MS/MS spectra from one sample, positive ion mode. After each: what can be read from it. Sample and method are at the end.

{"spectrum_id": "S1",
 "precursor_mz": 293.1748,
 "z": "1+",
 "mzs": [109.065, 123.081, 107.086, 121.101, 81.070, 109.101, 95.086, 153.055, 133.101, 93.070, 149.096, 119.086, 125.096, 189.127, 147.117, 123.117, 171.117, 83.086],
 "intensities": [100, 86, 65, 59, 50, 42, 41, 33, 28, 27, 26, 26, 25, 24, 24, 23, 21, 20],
 "assignment": ["C7H9O+", "C8H11O+", "C8H11+", "C9H13+", "C6H9+", "C8H13+", "C7H11+", "C8H9O3+", "C10H13+", "C7H9+", "C10H13O+", "C9H11+", "C8H13O+", "C13H17O+", "C11H15+", "C9H15+", "C13H15+", "C6H11+"]}
ID: Composition C17H25O4+; not identified further. Eluted at 12.2 min.

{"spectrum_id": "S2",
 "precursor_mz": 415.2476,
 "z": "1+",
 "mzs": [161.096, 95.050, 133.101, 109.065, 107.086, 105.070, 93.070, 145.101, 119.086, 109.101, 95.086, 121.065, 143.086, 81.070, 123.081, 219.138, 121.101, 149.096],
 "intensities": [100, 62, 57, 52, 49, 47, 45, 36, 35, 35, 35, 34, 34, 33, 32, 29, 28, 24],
 "assignment": ["C11H13O+", "C6H7O+", "C10H13+", "C7H9O+", "C8H11+", "C8H9+", "C7H9+", "C11H13+", "C9H11+", "C8H13+", "C7H11+", "C8H9O+", "C11H11+", "C6H9+", "C8H11O+", "C14H19O2+", "C9H13+", "C10H13O+"]}
ID: Composition C25H35O5+; not identified further. Eluted at 12.2 min.

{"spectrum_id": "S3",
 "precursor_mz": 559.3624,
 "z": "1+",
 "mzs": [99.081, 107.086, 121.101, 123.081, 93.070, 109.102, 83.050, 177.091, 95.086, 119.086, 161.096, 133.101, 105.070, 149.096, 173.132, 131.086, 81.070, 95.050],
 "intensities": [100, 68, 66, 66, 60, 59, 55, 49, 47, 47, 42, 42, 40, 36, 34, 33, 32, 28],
 "assignment": ["", "C8H11+", "C9H13+", "C8H11O+", "C7H9+", "C8H13+", "C5H7O+", "C11H13O2+", "C7H11+", "C9H11+", "", "C10H13+", "C8H9+", "C10H13O+", "C13H17+", "C10H11+", "C6H9+", ""]}
ID: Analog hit: alisol A 24-acetate | CC(=O)OC(C(O)CC(C)C1=C2CC(O)C3C4(C)CCC(=O)C(C)(C)C4CCC3(C)C2(C)CC1)C(C)(C)O | [M+H-H2O]+ | delta +43.9898 | +CO2. 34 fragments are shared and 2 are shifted. Ion formula C33H51O7+. The formula is firmer than the structure. Eluted at 12.3 min.

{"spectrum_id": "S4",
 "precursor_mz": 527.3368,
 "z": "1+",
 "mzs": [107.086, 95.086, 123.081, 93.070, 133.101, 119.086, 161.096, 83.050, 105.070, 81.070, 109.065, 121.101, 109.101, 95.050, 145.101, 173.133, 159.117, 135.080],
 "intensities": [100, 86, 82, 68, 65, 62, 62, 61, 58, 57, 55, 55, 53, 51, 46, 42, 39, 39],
 "assignment": ["C8H11+", "C7H11+", "C8H11O+", "C7H9+", "C10H13+", "C9H11+", "C11H13O+", "C5H7O+", "C8H9+", "C6H9+", "C7H9O+", "C9H13+", "C8H13+", "C6H7O+", "C11H13+", "C13H17+", "C12H15+", "C9H11O+"]}
ID: Ion formula probably C32H47O6+. Eluted at 12.3 min.

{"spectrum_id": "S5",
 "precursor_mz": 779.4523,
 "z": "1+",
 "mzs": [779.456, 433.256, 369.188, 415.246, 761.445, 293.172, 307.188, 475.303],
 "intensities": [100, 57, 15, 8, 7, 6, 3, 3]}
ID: No annotation. Eluted at 12.3 min.

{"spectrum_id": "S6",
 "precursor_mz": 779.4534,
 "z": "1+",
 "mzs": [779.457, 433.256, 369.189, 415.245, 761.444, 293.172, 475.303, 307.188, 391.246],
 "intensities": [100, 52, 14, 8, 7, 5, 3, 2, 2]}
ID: Unassigned. Eluted at 12.4 min.

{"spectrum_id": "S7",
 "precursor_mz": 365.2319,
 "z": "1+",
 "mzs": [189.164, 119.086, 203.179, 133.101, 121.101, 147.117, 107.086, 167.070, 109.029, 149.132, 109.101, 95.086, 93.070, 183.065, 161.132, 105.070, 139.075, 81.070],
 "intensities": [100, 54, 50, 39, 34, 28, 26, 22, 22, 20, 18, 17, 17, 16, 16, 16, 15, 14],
 "assignment": ["C14H21+", "C9H11+", "C15H23+", "C10H13+", "C9H13+", "C11H15+", "C8H11+", "C9H11O3+", "C6H5O2+", "C11H17+", "C8H13+", "C7H11+", "C7H9+", "C9H11O4+", "C12H17+", "C8H9+", "C8H11O2+", "C6H9+"]}
ID: Composition C21H33O5+; not identified further. Eluted at 12.4 min.

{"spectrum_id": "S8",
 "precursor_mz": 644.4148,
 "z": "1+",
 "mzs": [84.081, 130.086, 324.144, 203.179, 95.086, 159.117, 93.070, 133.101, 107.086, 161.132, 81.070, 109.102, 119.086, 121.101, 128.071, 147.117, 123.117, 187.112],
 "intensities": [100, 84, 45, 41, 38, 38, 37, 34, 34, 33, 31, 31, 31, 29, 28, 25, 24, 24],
 "assignment": ["C5H10N+", "C6H12NO2+", "C16H22NO6+", "C15H23+", "C7H11+", "C12H15+", "C7H9+", "C10H13+", "C8H11+", "C12H17+", "C6H9+", "C8H13+", "C9H11+", "C9H13+", "C6H10NO2+", "C11H15+", "C9H15+", "C13H15O+"]}
ID: Composition C37H58NO8+; not identified further. Eluted at 12.4 min.

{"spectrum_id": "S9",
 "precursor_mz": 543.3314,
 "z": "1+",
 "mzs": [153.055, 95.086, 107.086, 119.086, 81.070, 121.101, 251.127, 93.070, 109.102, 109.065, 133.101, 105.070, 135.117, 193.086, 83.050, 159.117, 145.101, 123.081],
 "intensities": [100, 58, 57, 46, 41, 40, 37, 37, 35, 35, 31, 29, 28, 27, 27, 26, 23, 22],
 "assignment": ["", "C7H11+", "C8H11+", "C9H11+", "C6H9+", "C9H13+", "", "C7H9+", "C8H13+", "C7H9O+", "C10H13+", "C8H9+", "C10H15+", "", "C5H7O+", "C12H15+", "C11H13+", "C8H11O+"]}
ID: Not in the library, but it fragments like carbenoxolone (CC1(C(=O)O)CCC2(C)CCC3(C)C(=CC(=O)C4C5(C)CCC(OC(=O)CCC(=O)O)C(C)(C)C5CCC43C)C2C1) offset by -28.0313 = -C2H4. (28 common, 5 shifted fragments) So [M+H]+ of C32H46O7. Treat the relationship as a lead only. Eluted at 12.4 min.

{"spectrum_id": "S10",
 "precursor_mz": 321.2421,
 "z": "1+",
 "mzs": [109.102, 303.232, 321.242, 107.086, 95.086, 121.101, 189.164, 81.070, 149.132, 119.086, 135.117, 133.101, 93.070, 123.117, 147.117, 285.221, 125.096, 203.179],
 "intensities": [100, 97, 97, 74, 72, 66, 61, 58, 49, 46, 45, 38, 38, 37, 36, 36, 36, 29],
 "assignment": ["C8H13+", "C20H31O2+ (H2O lost)", "C20H33O3+ precursor", "C8H11+", "C7H11+", "C9H13+", "C14H21+", "C6H9+", "C11H17+", "C9H11+", "C10H15+", "C10H13+", "C7H9+", "C9H15+", "C11H15+", "C20H29O+ (2 H2O lost)", "C8H13O+", "C15H23+"]}
ID: Composition C20H33O3+; not identified further. Eluted at 12.4 min.

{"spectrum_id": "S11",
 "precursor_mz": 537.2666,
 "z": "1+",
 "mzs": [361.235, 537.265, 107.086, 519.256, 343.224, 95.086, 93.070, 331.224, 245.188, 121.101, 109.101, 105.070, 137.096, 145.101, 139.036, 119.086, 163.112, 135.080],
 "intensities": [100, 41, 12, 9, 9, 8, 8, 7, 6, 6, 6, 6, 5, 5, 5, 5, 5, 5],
 "assignment": ["C20H34NaO4+", "C26H42NaO10+ precursor", "C8H11+", "C26H40NaO9+ (H2O lost)", "C20H32NaO3+", "C7H11+", "C7H9+", "C19H32NaO3+", "C15H26NaO+", "C9H13+", "C8H13+", "C8H9+", "C9H13O+", "C11H13+", "C5H8NaO3+", "C9H11+", "C11H15O+", "C9H11O+"]}
ID: C26H42NaO10+; most likely C26H42O10 as [M+Na]+. No structure assigned. Eluted at 12.5 min.

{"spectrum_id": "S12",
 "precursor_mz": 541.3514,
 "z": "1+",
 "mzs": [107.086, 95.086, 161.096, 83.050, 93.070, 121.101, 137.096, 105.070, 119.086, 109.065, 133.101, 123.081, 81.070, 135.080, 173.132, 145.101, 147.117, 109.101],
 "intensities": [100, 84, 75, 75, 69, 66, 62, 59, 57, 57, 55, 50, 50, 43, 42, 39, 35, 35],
 "assignment": ["C8H11+", "C7H11+", "C11H13O+", "C5H7O+", "C7H9+", "C9H13+", "C9H13O+", "C8H9+", "C9H11+", "C7H9O+", "C10H13+", "C8H11O+", "C6H9+", "C9H11O+", "C13H17+", "C11H13+", "C11H15+", "C8H13+"]}
ID: Composition C33H49O6+; not identified further. Eluted at 12.5 min.

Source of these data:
Species: Streptomyces sp. 11-1-2
Mass spectrometer: Q Exactive
Genotype: wild type
Material: agar culture ethyl acetate extract
Medium: modified maltose-yeast extract-malt extract agar
Strain: 11-1-2
Time: 14 days
Title: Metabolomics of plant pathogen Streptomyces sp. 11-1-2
Keywords: Streptomyces, Phytotoxin, Plant pathogen, metabolomics
Accession: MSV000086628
